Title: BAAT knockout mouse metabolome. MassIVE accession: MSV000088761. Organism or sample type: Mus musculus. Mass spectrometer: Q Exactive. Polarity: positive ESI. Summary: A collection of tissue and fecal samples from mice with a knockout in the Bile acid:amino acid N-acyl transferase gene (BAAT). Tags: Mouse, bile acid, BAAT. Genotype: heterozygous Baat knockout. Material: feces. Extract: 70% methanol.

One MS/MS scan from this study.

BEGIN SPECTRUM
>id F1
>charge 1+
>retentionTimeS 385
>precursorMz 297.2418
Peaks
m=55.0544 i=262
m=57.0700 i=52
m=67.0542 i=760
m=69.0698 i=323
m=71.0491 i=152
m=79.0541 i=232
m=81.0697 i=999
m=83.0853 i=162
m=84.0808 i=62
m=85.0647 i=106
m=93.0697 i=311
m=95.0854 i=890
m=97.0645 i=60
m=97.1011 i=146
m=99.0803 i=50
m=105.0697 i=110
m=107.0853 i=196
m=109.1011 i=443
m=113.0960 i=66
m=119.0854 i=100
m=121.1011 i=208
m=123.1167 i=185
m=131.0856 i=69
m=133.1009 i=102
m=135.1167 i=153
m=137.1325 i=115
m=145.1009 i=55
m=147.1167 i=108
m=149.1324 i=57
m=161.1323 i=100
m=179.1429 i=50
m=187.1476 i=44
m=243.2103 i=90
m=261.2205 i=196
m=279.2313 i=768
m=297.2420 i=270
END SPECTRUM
Ion formula C18H33O3+; adduct and structure open. Confidence 1.00.
Annotated peaks: 297.2420: C18H33O3+ precursor; 279.2313: C18H31O2+ (H2O lost); 261.2205: C18H29O+ (2 H2O lost); 243.2103: C18H27+ (3 H2O lost); 179.1429: C12H19O+ (C6H14O2 lost); 161.1323: C12H17+ (C6H16O3 lost); 149.1324: C11H17+ (C7H16O3 lost); 147.1167: C11H15+ (C7H18O3 lost); 145.1009: C11H13+ (C7H20O3 lost); 137.1325: C10H17+ (C8H16O3 lost); 135.1167: C10H15+ (C8H18O3 lost); 133.1009: C10H13+ (C8H20O3 lost); 131.0856: C10H11+ (C8H22O3 lost); 123.1167: C9H15+ (C9H18O3 lost); 121.1011: C9H13+ (C9H20O3 lost); 119.0854: C9H11+ (C9H22O3 lost); 113.0960: C7H13O+ (C11H20O2 lost); 109.1011: C8H13+ (C10H20O3 lost); 107.0853: C8H11+ (C10H22O3 lost); 105.0697: C8H9+ (C10H24O3 lost); 99.0803: C6H11O+ (C12H22O2 lost); 97.1011: C7H13+; 97.0645: C6H9O+; 95.0854: C7H11+; 93.0697: C7H9+; 85.0647: C5H9O+; 83.0853: C6H11+; 81.0697: C6H9+; 79.0541: C6H7+; 71.0491: C4H7O+; 69.0698: C5H9+; 67.0542: C5H7+; 57.0700: C4H9+; 55.0544: C4H7+
